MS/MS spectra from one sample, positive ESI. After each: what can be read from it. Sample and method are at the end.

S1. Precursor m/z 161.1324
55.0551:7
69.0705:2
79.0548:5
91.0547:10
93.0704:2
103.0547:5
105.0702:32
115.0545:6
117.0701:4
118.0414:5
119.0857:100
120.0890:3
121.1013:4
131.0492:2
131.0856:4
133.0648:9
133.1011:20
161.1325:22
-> Ion formula C12H17+; adduct and structure open. Confidence 1.00. Energy setting: 27.5.
Assigned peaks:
  161.1325 = C12H17+ precursor
  133.1011 = C10H13+ (C2H4 lost)
  119.0857 = C9H11+ (C3H6 lost)
  105.0702 = C8H9+ (C4H8 lost)
  103.0547 = C8H7+ (C4H10 lost)
  91.0547 = C7H7+ (C5H10 lost)
  79.0548 = C6H7+ (C6H10 lost)
  55.0551 = C4H7+ (C8H10 lost)

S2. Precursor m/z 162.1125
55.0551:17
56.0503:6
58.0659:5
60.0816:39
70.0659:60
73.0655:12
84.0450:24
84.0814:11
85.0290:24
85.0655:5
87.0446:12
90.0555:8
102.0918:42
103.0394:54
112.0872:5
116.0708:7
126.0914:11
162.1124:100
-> Ion formula C7H16NO3+; adduct and structure open. Confidence 1.00. Energy setting: 27.5.
Assigned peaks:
  162.1124 = C7H16NO3+ precursor
  126.0914 = C7H12NO+ (2 H2O lost)
  116.0708 = C5H10NO2+ (C2H6O lost)
  103.0394 = C4H7O3+ (C3H9N lost)
  102.0918 = C5H12NO+ (C2H4O2 lost)
  90.0555 = C3H8NO2+ (C4H8O lost)
  87.0446 = C4H7O2+ (C3H9NO lost)
  85.0655 = C5H9O+ (C2H7NO2 lost)
  85.0290 = C4H5O2+ (C3H11NO lost)
  84.0814 = C5H10N+ (C2H6O3 lost)
  84.0450 = C4H6NO+ (C3H10O2 lost)
  73.0655 = C4H9O+ (C3H7NO2 lost)
  70.0659 = C4H8N+ (C3H8O3 lost)
  60.0816 = C3H10N+ (C4H6O3 lost)
  58.0659 = C3H8N+ (C4H8O3 lost)
  56.0503 = C3H6N+ (C4H10O3 lost)
  55.0551 = C4H7+ (C3H9NO3 lost)

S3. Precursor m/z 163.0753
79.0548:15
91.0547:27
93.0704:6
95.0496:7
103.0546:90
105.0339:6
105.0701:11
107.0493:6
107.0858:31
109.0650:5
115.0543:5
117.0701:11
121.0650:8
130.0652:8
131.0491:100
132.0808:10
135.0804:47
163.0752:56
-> Ion formula C10H11O2+; adduct and structure open. Confidence 1.00. Energy setting: 27.5.
Assigned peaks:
  163.0752 = C10H11O2+ precursor
  135.0804 = C9H11O+ (CO lost)
  131.0491 = C9H7O+ (CH4O lost)
  121.0650 = C8H9O+ (C2H2O lost)
  117.0701 = C9H9+ (CH2O2 lost)
  115.0543 = C9H7+ (CH4O2 lost)
  109.0650 = C7H9O+ (C3H2O lost)
  107.0858 = C8H11+ (C2O2 lost)
  107.0493 = C7H7O+ (C3H4O lost)
  105.0701 = C8H9+ (C2H2O2 lost)
  105.0339 = C7H5O+ (C3H6O lost)
  103.0546 = C8H7+ (C2H4O2 lost)
  95.0496 = C6H7O+ (C4H4O lost)
  93.0704 = C7H9+ (C3H2O2 lost)
  91.0547 = C7H7+ (C3H4O2 lost)
  79.0548 = C6H7+ (C4H4O2 lost)

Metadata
Study organism: Stachyurus yunnanensis
Mass spectrometer: Q Exactive
Data set: Reference metabolome of Stachyurus yunnanensis, several tissues, redundant spectra removed
